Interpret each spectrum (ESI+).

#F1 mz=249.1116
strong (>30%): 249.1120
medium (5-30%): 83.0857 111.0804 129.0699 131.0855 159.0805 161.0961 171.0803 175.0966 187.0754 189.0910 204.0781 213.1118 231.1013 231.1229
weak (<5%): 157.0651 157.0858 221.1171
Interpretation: Composition C14H17O4+; not identified further. Observed at 2.0 min.
Peak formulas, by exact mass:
m/z 249.1120 precursor
m/z 231.1013 C14H15O3+ loss of H2O
m/z 221.1171 C13H17O3+ loss of CO
m/z 204.0781 C12H12O3+•
m/z 189.0910 C12H13O2+ loss of C2H4O2
m/z 187.0754 C12H11O2+ loss of C2H6O2
m/z 171.0803 C12H11O+ loss of C2H6O3
m/z 161.0961 C11H13O+ loss of C3H4O3
m/z 159.0805 C11H11O+ loss of C3H6O3
m/z 157.0858 C8H13O3+ loss of C6H4O
m/z 157.0651 C11H9O+ loss of C3H8O3
m/z 131.0855 C10H11+
m/z 129.0699 C10H9+
m/z 111.0804 C7H11O+
m/z 83.0857 C6H11+

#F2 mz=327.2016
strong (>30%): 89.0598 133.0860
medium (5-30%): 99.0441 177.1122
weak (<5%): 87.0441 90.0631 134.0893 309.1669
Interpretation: C14H30O8, seen as [M+H]+; assigned to heptaethylene glycol, OCCOCCOCCOCCOCCOCCOCCO. Likely class: Organooxygen compounds. Observed at 1.7 min.
Peak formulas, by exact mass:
m/z 177.1122 C8H17O4+ (*CCOCCOCCOCCO)
m/z 133.0860 C6H13O3+ (*CCOCCOCCO)
m/z 99.0441 C5H7O2+
m/z 89.0598 C4H9O2+ (*CCOCCO)
Candidates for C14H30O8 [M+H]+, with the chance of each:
heptaethylene glycol, OCCOCCOCCOCCOCCOCCOCCO: 0.99
none of these: 0.01

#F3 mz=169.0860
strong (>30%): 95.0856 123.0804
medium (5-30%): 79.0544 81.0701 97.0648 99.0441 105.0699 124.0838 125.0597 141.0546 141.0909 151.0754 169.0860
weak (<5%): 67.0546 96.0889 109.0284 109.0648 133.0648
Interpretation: Composition C9H13O3+; not identified further. Observed at 1.7 min.
Peak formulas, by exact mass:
m/z 169.0860 precursor
m/z 151.0754 C9H11O2+ loss of H2O
m/z 141.0909 C8H13O2+ loss of CO
m/z 141.0546 C7H9O3+ loss of C2H4
m/z 125.0597 C7H9O2+ loss of C2H4O
m/z 109.0648 C7H9O+ loss of C2H4O2
m/z 105.0699 C8H9+ loss of CH2O2 + H2O
m/z 99.0441 C5H7O2+ loss of C4H6O
m/z 97.0648 C6H9O+ loss of C3H4O2
m/z 95.0856 C7H11+ loss of C2H2O3
m/z 81.0701 C6H9+ loss of C3H4O3
m/z 79.0544 C6H7+ loss of C3H6O3
m/z 67.0546 C5H7+

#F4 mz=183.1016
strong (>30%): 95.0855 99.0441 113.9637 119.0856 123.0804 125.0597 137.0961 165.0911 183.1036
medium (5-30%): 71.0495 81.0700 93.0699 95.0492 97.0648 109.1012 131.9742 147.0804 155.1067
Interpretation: Composition C10H15O3+; not identified further. Observed at 1.9 min.
Peak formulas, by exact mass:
m/z 183.1036 precursor
m/z 165.0911 C10H13O2+ loss of H2O
m/z 155.1067 C9H15O2+ loss of CO
m/z 147.0804 C10H11O+ loss of 2 H2O
m/z 137.0961 C9H13O+ loss of CH2O2
m/z 125.0597 C7H9O2+ loss of C3H6O
m/z 119.0856 C9H11+ loss of CH2O2 + H2O
m/z 109.1012 C8H13+ loss of C2H2O3
m/z 99.0441 C5H7O2+ loss of C5H8O
m/z 97.0648 C6H9O+ loss of C4H6O2
m/z 95.0855 C7H11+ loss of C3H4O3
m/z 95.0492 C6H7O+ loss of C4H8O2
m/z 93.0699 C7H9+ loss of C3H6O3
m/z 81.0700 C6H9+
m/z 71.0495 C4H7O+

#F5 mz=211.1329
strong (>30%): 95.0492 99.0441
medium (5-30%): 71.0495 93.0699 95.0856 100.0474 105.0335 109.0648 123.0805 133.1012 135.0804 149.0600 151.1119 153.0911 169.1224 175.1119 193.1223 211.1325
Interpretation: Composition C12H19O3+; not identified further. Observed at 1.8 min.
Peak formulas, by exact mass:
m/z 211.1325 precursor
m/z 193.1223 C12H17O2+ loss of H2O
m/z 175.1119 C12H15O+ loss of 2 H2O
m/z 169.1224 C10H17O2+ loss of C2H2O
m/z 153.0911 C9H13O2+ loss of C3H6O
m/z 151.1119 C10H15O+ loss of C2H4O2
m/z 149.0600 C9H9O2+ loss of C3H10O
m/z 135.0804 C9H11O+ loss of C3H8O2
m/z 133.1012 C10H13+ loss of C2H6O3
m/z 109.0648 C7H9O+
m/z 105.0335 C7H5O+
m/z 99.0441 C5H7O2+
m/z 95.0856 C7H11+
m/z 95.0492 C6H7O+
m/z 93.0699 C7H9+
m/z 71.0495 C4H7O+

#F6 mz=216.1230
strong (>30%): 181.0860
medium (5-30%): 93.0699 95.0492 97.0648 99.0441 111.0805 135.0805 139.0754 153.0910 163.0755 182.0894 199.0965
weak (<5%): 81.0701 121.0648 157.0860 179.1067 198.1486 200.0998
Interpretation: Likely formula C10H14O4 ([M+NH4]+, ion C10H18NO4+). Observed at 1.7 min.
Peak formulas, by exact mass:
m/z 199.0965 C10H15O4+ loss of NH3
m/z 181.0860 C10H13O3+ loss of H2O + NH3
m/z 163.0755 C10H11O2+ loss of 2 H2O + NH3
m/z 153.0910 C9H13O2+ loss of CH5NO2
m/z 139.0754 C8H11O2+ loss of C2H7NO2
m/z 135.0805 C9H11O+ loss of CH7NO3
m/z 111.0805 C7H11O+
m/z 99.0441 C5H7O2+
m/z 97.0648 C6H9O+
m/z 95.0492 C6H7O+
m/z 93.0699 C7H9+
Candidates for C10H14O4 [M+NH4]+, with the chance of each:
1-(2-methyl-5-oxooxolan-2-yl)pentane-1,4-dione, CC(=O)CCC(=O)C1(C)CCC(=O)O1: 0.15
5-methyl-5-[(5-oxooxolan-2-yl)methyl]oxolan-2-one, CC1(CC2CCC(=O)O2)CCC(=O)O1: 0.03
none of these: 0.82

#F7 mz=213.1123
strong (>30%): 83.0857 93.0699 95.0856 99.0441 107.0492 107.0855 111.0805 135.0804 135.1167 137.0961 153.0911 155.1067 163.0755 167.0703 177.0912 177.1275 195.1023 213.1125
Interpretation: Composition C11H17O4+; not identified further. Observed at 2.0 min.
Peak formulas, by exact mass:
m/z 213.1125 precursor
m/z 195.1023 C11H15O3+ loss of H2O
m/z 177.0912 C11H13O2+ loss of 2 H2O
m/z 167.0703 C9H11O3+ loss of C2H6O
m/z 163.0755 C10H11O2+ loss of CH6O2
m/z 155.1067 C9H15O2+ loss of C2H2O2
m/z 153.0911 C9H13O2+ loss of C2H4O2
m/z 137.0961 C9H13O+ loss of C2H4O3
m/z 135.1167 C10H15+ loss of CH2O4
m/z 135.0804 C9H11O+ loss of C2H6O3
m/z 111.0805 C7H11O+
m/z 107.0855 C8H11+
m/z 107.0492 C7H7O+
m/z 99.0441 C5H7O2+
m/z 95.0856 C7H11+
m/z 93.0699 C7H9+
m/z 83.0857 C6H11+

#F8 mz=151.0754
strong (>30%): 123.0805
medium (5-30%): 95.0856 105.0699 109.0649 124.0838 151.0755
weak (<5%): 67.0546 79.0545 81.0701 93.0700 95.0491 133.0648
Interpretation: Composition C9H11O2+; not identified further. Observed at 1.8 min.
Peak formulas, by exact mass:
m/z 151.0755 precursor
m/z 109.0649 C7H9O+ loss of C2H2O
m/z 105.0699 C8H9+ loss of CH2O2
m/z 95.0856 C7H11+ loss of C2O2
m/z 81.0701 C6H9+ loss of C3H2O2

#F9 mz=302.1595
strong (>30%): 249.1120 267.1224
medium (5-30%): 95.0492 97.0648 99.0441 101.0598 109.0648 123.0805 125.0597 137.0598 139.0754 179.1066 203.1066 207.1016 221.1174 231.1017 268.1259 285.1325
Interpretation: Likely formula C14H20O6 ([M+NH4]+, ion C14H24NO6+). Observed at 2.0 min.
Peak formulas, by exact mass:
m/z 285.1325 C14H21O6+ loss of NH3
m/z 267.1224 C14H19O5+ loss of H2O + NH3
m/z 249.1120 C14H17O4+ loss of 2 H2O + NH3
m/z 231.1017 C14H15O3+ loss of H9NO3
m/z 221.1174 C13H17O3+ loss of CH7NO3
m/z 207.1016 C12H15O3+ loss of C2H9NO3
m/z 203.1066 C13H15O2+ loss of CH9NO4
m/z 179.1066 C11H15O2+
m/z 139.0754 C8H11O2+
m/z 137.0598 C8H9O2+
m/z 125.0597 C7H9O2+
m/z 109.0648 C7H9O+
m/z 101.0598 C5H9O2+
m/z 99.0441 C5H7O2+
m/z 97.0648 C6H9O+
m/z 95.0492 C6H7O+

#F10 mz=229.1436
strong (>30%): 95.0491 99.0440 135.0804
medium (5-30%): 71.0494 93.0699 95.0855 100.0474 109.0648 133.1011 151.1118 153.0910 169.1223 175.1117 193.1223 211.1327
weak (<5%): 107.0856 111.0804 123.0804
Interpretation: Likely formula C12H20O4 ([M+H]+, ion C12H21O4+). Observed at 1.7 min.
Peak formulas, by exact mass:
m/z 211.1327 C12H19O3+ loss of H2O
m/z 193.1223 C12H17O2+ loss of 2 H2O
m/z 175.1117 C12H15O+ loss of 3 H2O
m/z 169.1223 C10H17O2+ loss of C2H4O2
m/z 153.0910 C9H13O2+ loss of C3H8O2
m/z 151.1118 C10H15O+ loss of C2H6O3
m/z 135.0804 C9H11O+ loss of C3H10O3
m/z 133.1011 C10H13+ loss of C2H8O4
m/z 111.0804 C7H11O+
m/z 109.0648 C7H9O+
m/z 107.0856 C8H11+
m/z 99.0440 C5H7O2+
m/z 95.0855 C7H11+
m/z 95.0491 C6H7O+
m/z 93.0699 C7H9+
m/z 71.0494 C4H7O+

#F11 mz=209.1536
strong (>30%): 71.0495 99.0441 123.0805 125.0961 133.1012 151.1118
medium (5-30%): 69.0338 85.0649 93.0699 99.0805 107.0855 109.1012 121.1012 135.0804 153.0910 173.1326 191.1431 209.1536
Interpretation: Composition C13H21O2+; not identified further. Observed at 2.0 min.
Peak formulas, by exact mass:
m/z 209.1536 precursor
m/z 191.1431 C13H19O+ loss of H2O
m/z 173.1326 C13H17+ loss of 2 H2O
m/z 153.0910 C9H13O2+ loss of C4H8
m/z 151.1118 C10H15O+ loss of C3H6O
m/z 135.0804 C9H11O+ loss of C4H10O
m/z 133.1012 C10H13+ loss of C3H8O2
m/z 109.1012 C8H13+
m/z 107.0855 C8H11+
m/z 99.0805 C6H11O+
m/z 99.0441 C5H7O2+
m/z 93.0699 C7H9+
m/z 85.0649 C5H9O+
m/z 71.0495 C4H7O+
m/z 69.0338 C4H5O+

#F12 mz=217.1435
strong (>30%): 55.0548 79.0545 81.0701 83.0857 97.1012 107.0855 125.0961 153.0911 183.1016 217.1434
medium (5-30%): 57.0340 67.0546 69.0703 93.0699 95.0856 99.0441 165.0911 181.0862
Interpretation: Composition C11H21O4+; not identified further. Observed at 1.9 min.
Peak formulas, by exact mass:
m/z 217.1434 precursor
m/z 183.1016 C10H15O3+ loss of CH6O
m/z 165.0911 C10H13O2+ loss of CH8O2
m/z 153.0911 C9H13O2+ loss of C2H8O2
m/z 107.0855 C8H11+
m/z 99.0441 C5H7O2+
m/z 97.1012 C7H13+
m/z 95.0856 C7H11+
m/z 93.0699 C7H9+
m/z 83.0857 C6H11+
m/z 81.0701 C6H9+
m/z 79.0545 C6H7+
m/z 69.0703 C5H9+
m/z 67.0546 C5H7+
m/z 57.0340 C3H5O+
m/z 55.0548 C4H7+

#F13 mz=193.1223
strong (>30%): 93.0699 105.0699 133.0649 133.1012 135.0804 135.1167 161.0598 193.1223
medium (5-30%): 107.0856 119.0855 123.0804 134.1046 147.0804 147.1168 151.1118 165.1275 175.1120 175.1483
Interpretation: The ion is best explained as C12H17O2+. Observed at 2.0 min.
Peak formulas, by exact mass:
m/z 193.1223 precursor
m/z 175.1120 C12H15O+ loss of H2O
m/z 165.1275 C11H17O+ loss of CO
m/z 151.1118 C10H15O+ loss of C2H2O
m/z 147.1168 C11H15+ loss of CH2O2
m/z 147.0804 C10H11O+ loss of C2H6O
m/z 135.1167 C10H15+ loss of C2H2O2
m/z 135.0804 C9H11O+ loss of C3H6O
m/z 133.1012 C10H13+ loss of C2H4O2
m/z 133.0649 C9H9O+ loss of C3H8O
m/z 119.0855 C9H11+ loss of C3H6O2
m/z 107.0856 C8H11+ loss of C4H6O2
m/z 105.0699 C8H9+ loss of C4H8O2
m/z 93.0699 C7H9+

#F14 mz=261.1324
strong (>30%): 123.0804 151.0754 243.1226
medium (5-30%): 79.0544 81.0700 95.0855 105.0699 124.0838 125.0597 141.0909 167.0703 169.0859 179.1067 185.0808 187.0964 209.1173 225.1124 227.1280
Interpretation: Likely formula C12H20O6 ([M+H]+, ion C12H21O6+). Observed at 1.8 min.
Peak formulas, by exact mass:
m/z 243.1226 C12H19O5+ loss of H2O
m/z 225.1124 C12H17O4+ loss of 2 H2O
m/z 187.0964 C9H15O4+ loss of C3H6O2
m/z 185.0808 C9H13O4+ loss of C3H8O2
m/z 179.1067 C11H15O2+ loss of CH6O4
m/z 169.0859 C9H13O3+ loss of C3H8O3
m/z 167.0703 C9H11O3+ loss of C3H10O3
m/z 151.0754 C9H11O2+
m/z 141.0909 C8H13O2+
m/z 125.0597 C7H9O2+
m/z 105.0699 C8H9+
m/z 95.0855 C7H11+
m/z 81.0700 C6H9+
m/z 79.0544 C6H7+

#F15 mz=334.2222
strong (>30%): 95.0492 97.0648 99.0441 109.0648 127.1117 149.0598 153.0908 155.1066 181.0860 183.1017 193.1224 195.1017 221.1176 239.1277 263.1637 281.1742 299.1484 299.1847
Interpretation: Likely formula C16H28O6 ([M+NH4]+, ion C16H32NO6+). Observed at 2.0 min.
Peak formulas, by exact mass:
m/z 299.1847 C16H27O5+ loss of H2O + NH3
m/z 281.1742 C16H25O4+ loss of 2 H2O + NH3
m/z 263.1637 C16H23O3+ loss of H9NO3
m/z 239.1277 C13H19O4+ loss of C3H13NO2
m/z 221.1176 C13H17O3+
m/z 183.1017 C10H15O3+
m/z 181.0860 C10H13O3+
m/z 155.1066 C9H15O2+
m/z 153.0908 C9H13O2+
m/z 149.0598 C9H9O2+
m/z 127.1117 C8H15O+
m/z 109.0648 C7H9O+
m/z 99.0441 C5H7O2+
m/z 97.0648 C6H9O+
m/z 95.0492 C6H7O+

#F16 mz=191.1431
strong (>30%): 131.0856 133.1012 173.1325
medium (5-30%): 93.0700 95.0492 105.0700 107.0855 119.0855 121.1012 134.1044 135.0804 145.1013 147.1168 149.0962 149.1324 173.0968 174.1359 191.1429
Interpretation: Composition C13H19O+; not identified further. Observed at 2.0 min.
Peak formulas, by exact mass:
m/z 191.1429 precursor
m/z 173.1325 C13H17+ loss of H2O
m/z 149.1324 C11H17+ loss of C2H2O
m/z 149.0962 C10H13O+ loss of C3H6
m/z 147.1168 C11H15+ loss of C2H4O
m/z 145.1013 C11H13+ loss of C2H6O
m/z 135.0804 C9H11O+ loss of C4H8
m/z 133.1012 C10H13+ loss of C3H6O
m/z 131.0856 C10H11+ loss of C3H8O
m/z 119.0855 C9H11+ loss of C4H8O
m/z 107.0855 C8H11+ loss of C5H8O
m/z 105.0700 C8H9+ loss of C5H10O
m/z 95.0492 C6H7O+ loss of C7H12
m/z 93.0700 C7H9+ loss of C6H10O

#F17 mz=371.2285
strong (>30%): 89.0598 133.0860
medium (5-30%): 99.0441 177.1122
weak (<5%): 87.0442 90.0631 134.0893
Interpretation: C16H34O9, seen as [M+H]+; assigned to Octaethylene glycol, OCCOCCOCCOCCOCCOCCOCCOCCO. Likely class: Organooxygen compounds. Observed at 1.8 min.
Peak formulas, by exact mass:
m/z 177.1122 C8H17O4+ (*CCOCCOCCOCCO)
m/z 133.0860 C6H13O3+ (*CCOCCOCCO)
m/z 99.0441 C5H7O2+
m/z 89.0598 C4H9O2+ (*CCOCCO)
m/z 87.0442 C4H7O2+
Candidates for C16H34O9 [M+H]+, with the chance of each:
Octaethylene glycol, OCCOCCOCCOCCOCCOCCOCCOCCO: 0.91
none of these: 0.09

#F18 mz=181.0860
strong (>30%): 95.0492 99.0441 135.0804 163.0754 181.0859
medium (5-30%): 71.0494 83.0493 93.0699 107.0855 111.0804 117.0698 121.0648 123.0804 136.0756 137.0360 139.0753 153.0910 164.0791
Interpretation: Composition C10H13O3+; not identified further. Observed at 1.8 min.
Peak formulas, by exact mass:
m/z 181.0859 precursor
m/z 163.0754 C10H11O2+ loss of H2O
m/z 153.0910 C9H13O2+ loss of CO
m/z 139.0753 C8H11O2+ loss of C2H2O
m/z 135.0804 C9H11O+ loss of CH2O2
m/z 121.0648 C8H9O+ loss of C2H4O2
m/z 117.0698 C9H9+ loss of CH2O2 + H2O
m/z 111.0804 C7H11O+ loss of C3H2O2
m/z 107.0855 C8H11+ loss of C2H2O3
m/z 99.0441 C5H7O2+ loss of C5H6O
m/z 95.0492 C6H7O+ loss of C4H6O2
m/z 93.0699 C7H9+ loss of C3H4O3
m/z 83.0493 C5H7O+ loss of C5H6O2
m/z 71.0494 C4H7O+

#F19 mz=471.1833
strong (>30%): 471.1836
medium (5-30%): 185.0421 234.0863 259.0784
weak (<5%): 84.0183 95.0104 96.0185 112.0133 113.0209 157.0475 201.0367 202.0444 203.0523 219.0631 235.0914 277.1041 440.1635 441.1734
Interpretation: Likely formula C20H32O11 ([M+Na]+, ion C20H32NaO11+). Observed at 1.8 min.
Peak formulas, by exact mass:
m/z 471.1836 precursor
m/z 441.1734 C19H30NaO10+ loss of CH2O
m/z 277.1041 C13H18NaO5+
m/z 259.0784 C9H16NaO7+
m/z 234.0863 C11H15NaO4+•
m/z 219.0631 C10H12NaO4+
m/z 203.0523 C6H12NaO6+
m/z 201.0367 C6H10NaO6+
m/z 185.0421 C6H10NaO5+
m/z 157.0475 C5H10NaO4+
m/z 113.0209 C3H6NaO3+
m/z 95.0104 C3H4NaO2+
Candidates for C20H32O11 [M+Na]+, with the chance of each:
COc1cc(CCCO)cc(OC)c1OC(CO)COC1OC(CO)C(O)C(O)C1O (in silico): 0.19
COc1cc(OC(CO)COC2OC(CO)C(O)C(O)C2O)c(OC)cc1CCCO: 0.13
none of these: 0.68

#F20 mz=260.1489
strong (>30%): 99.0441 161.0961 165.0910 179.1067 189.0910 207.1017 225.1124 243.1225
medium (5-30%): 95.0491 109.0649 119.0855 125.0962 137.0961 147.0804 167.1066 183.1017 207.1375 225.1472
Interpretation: Likely formula C12H18O5 ([M+NH4]+, ion C12H22NO5+). Observed at 2.0 min.
Peak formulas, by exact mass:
m/z 243.1225 C12H19O5+ loss of NH3
m/z 225.1124 C12H17O4+ loss of H2O + NH3
m/z 207.1017 C12H15O3+ loss of 2 H2O + NH3
m/z 189.0910 C12H13O2+ loss of H9NO3
m/z 183.1017 C10H15O3+ loss of C2H7NO2
m/z 179.1067 C11H15O2+ loss of CH7NO3
m/z 167.1066 C10H15O2+ loss of C2H7NO3
m/z 165.0910 C10H13O2+ loss of C2H9NO3
m/z 161.0961 C11H13O+ loss of CH9NO4
m/z 147.0804 C10H11O+
m/z 137.0961 C9H13O+
m/z 119.0855 C9H11+
m/z 109.0649 C7H9O+
m/z 99.0441 C5H7O2+
m/z 95.0491 C6H7O+

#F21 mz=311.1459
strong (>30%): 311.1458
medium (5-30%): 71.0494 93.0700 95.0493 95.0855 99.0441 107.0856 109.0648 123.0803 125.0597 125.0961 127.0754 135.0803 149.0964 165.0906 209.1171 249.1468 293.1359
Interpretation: Likely formula C14H24O6 ([M+Na]+, ion C14H24NaO6+). Observed at 2.0 min.
Peak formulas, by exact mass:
m/z 311.1458 precursor
m/z 293.1359 C14H22NaO5+ loss of H2O
m/z 249.1468 C13H22NaO3+ loss of CH2O3
m/z 209.1171 C12H17O3+
m/z 165.0906 C10H13O2+
m/z 149.0964 C10H13O+
m/z 135.0803 C9H11O+
m/z 127.0754 C7H11O2+
m/z 125.0597 C7H9O2+
m/z 109.0648 C7H9O+
m/z 107.0856 C8H11+
m/z 99.0441 C5H7O2+
m/z 95.0855 C7H11+
m/z 95.0493 C6H7O+
m/z 93.0700 C7H9+
m/z 71.0494 C4H7O+

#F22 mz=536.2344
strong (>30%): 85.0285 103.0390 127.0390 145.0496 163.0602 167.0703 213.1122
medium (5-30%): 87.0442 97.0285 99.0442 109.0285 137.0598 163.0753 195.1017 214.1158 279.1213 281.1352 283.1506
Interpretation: Likely formula C23H34O13 ([M+NH4]+, ion C23H38NO13+). Observed at 1.9 min.
Peak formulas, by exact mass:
m/z 279.1213 C15H19O5+
m/z 213.1122 C11H17O4+
m/z 195.1017 C11H15O3+
m/z 167.0703 C9H11O3+
m/z 163.0753 C10H11O2+
m/z 163.0602 C6H11O5+
m/z 145.0496 C6H9O4+
m/z 137.0598 C8H9O2+
m/z 127.0390 C6H7O3+
m/z 109.0285 C6H5O2+
m/z 103.0390 C4H7O3+
m/z 99.0442 C5H7O2+
m/z 97.0285 C5H5O2+
m/z 87.0442 C4H7O2+
m/z 85.0285 C4H5O2+

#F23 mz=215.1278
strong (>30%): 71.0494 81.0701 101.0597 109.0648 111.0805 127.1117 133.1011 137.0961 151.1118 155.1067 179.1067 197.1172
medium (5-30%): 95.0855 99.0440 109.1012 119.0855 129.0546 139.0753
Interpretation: Composition C11H19O4+; not identified further. Observed at 1.9 min.
Peak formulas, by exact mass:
m/z 197.1172 C11H17O3+ loss of H2O
m/z 179.1067 C11H15O2+ loss of 2 H2O
m/z 155.1067 C9H15O2+ loss of C2H4O2
m/z 151.1118 C10H15O+ loss of CH2O2 + H2O
m/z 139.0753 C8H11O2+ loss of C3H8O2
m/z 137.0961 C9H13O+ loss of C2H6O3
m/z 133.1011 C10H13+ loss of CH6O4
m/z 129.0546 C6H9O3+ loss of C5H10O
m/z 127.1117 C8H15O+ loss of C3H4O3
m/z 119.0855 C9H11+ loss of C2H8O4
m/z 111.0805 C7H11O+
m/z 109.1012 C8H13+
m/z 109.0648 C7H9O+
m/z 101.0597 C5H9O2+
m/z 99.0440 C5H7O2+
m/z 95.0855 C7H11+
m/z 81.0701 C6H9+
m/z 71.0494 C4H7O+

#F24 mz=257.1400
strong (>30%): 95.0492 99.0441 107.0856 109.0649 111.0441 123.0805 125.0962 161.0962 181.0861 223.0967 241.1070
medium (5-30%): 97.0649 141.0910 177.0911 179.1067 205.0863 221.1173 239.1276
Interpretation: Composition C13H21O5+; not identified further. Observed at 1.8 min.
Peak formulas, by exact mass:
m/z 241.1070 C12H17O5+ loss of CH4
m/z 239.1276 C13H19O4+ loss of H2O
m/z 223.0967 C12H15O4+ loss of CH6O
m/z 221.1173 C13H17O3+ loss of 2 H2O
m/z 205.0863 C12H13O3+ loss of CH8O2
m/z 181.0861 C10H13O3+ loss of C3H8O2
m/z 179.1067 C11H15O2+ loss of C2H6O3
m/z 177.0911 C11H13O2+ loss of C2H8O3
m/z 161.0962 C11H13O+ loss of C2H8O4
m/z 141.0910 C8H13O2+
m/z 111.0441 C6H7O2+
m/z 109.0649 C7H9O+
m/z 107.0856 C8H11+
m/z 99.0441 C5H7O2+
m/z 97.0649 C6H9O+
m/z 95.0492 C6H7O+

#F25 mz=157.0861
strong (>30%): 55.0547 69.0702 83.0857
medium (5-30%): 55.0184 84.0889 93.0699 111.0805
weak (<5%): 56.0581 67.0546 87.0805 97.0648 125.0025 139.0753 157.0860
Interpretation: Composition C8H13O3+; not identified further. Observed at 2.0 min.
Peak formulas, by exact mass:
m/z 157.0860 precursor
m/z 111.0805 C7H11O+ loss of CH2O2
m/z 97.0648 C6H9O+ loss of C2H4O2
m/z 93.0699 C7H9+ loss of CH2O2 + H2O
m/z 87.0805 C5H11O+ loss of C3H2O2
m/z 83.0857 C6H11+ loss of C2H2O3
m/z 69.0702 C5H9+ loss of C3H4O3
m/z 55.0547 C4H7+
m/z 55.0184 C3H3O+

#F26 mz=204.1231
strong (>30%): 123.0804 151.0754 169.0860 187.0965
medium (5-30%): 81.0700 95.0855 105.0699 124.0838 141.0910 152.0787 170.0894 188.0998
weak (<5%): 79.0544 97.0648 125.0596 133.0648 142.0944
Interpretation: Composition C9H18NO4+; not identified further. Observed at 1.8 min.
Peak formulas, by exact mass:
m/z 187.0965 C9H15O4+ loss of NH3
m/z 169.0860 C9H13O3+ loss of H2O + NH3
m/z 151.0754 C9H11O2+ loss of 2 H2O + NH3
m/z 141.0910 C8H13O2+ loss of CH5NO2
m/z 105.0699 C8H9+ loss of CH9NO4
m/z 95.0855 C7H11+
m/z 81.0700 C6H9+
m/z 79.0544 C6H7+

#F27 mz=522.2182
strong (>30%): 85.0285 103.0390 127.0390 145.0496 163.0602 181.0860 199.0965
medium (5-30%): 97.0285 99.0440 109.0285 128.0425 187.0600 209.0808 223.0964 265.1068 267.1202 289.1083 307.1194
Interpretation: Likely formula C22H32O13 ([M+NH4]+, ion C22H36NO13+). Observed at 1.8 min.
Peak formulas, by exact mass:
m/z 265.1068 C14H17O5+
m/z 223.0964 C12H15O4+
m/z 209.0808 C11H13O4+
m/z 199.0965 C10H15O4+
m/z 187.0600 C8H11O5+
m/z 181.0860 C10H13O3+
m/z 163.0602 C6H11O5+
m/z 145.0496 C6H9O4+
m/z 127.0390 C6H7O3+
m/z 109.0285 C6H5O2+
m/z 103.0390 C4H7O3+
m/z 99.0440 C5H7O2+
m/z 97.0285 C5H5O2+
m/z 85.0285 C4H5O2+

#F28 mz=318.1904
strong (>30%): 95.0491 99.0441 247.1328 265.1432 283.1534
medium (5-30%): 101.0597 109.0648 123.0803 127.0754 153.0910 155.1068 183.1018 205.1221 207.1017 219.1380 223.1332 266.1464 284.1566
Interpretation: Likely formula C15H24O6 ([M+NH4]+, ion C15H28NO6+). Observed at 1.9 min.
Peak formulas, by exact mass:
m/z 283.1534 C15H23O5+ loss of H2O + NH3
m/z 265.1432 C15H21O4+ loss of 2 H2O + NH3
m/z 247.1328 C15H19O3+ loss of H9NO3
m/z 223.1332 C13H19O3+ loss of C2H9NO3
m/z 219.1380 C14H19O2+ loss of CH9NO4
m/z 207.1017 C12H15O3+
m/z 205.1221 C13H17O2+
m/z 183.1018 C10H15O3+
m/z 155.1068 C9H15O2+
m/z 153.0910 C9H13O2+
m/z 127.0754 C7H11O2+
m/z 109.0648 C7H9O+
m/z 101.0597 C5H9O2+
m/z 99.0441 C5H7O2+
m/z 95.0491 C6H7O+

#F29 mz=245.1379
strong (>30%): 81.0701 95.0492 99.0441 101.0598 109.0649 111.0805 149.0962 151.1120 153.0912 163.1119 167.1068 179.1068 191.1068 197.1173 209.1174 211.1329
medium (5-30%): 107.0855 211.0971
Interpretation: Composition C12H21O5+; not identified further. Observed at 1.8 min.
Peak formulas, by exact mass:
m/z 211.0971 C11H15O4+ loss of CH6O
m/z 209.1174 C12H17O3+ loss of 2 H2O
m/z 197.1173 C11H17O3+ loss of CH4O2
m/z 191.1068 C12H15O2+ loss of 3 H2O
m/z 179.1068 C11H15O2+ loss of CH6O3
m/z 167.1068 C10H15O2+ loss of C2H6O3
m/z 163.1119 C11H15O+ loss of CH6O4
m/z 153.0912 C9H13O2+ loss of C3H8O3
m/z 151.1120 C10H15O+ loss of C2H6O4
m/z 149.0962 C10H13O+ loss of C2H8O4
m/z 111.0805 C7H11O+
m/z 109.0649 C7H9O+
m/z 107.0855 C8H11+
m/z 101.0598 C5H9O2+
m/z 99.0441 C5H7O2+
m/z 95.0492 C6H7O+
m/z 81.0701 C6H9+

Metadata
Species: Homo sapiens
Acquired on: Q Exactive
Time: day 7
Extract: ethanol-water (9:1)
Material: oral cavity swab
Method: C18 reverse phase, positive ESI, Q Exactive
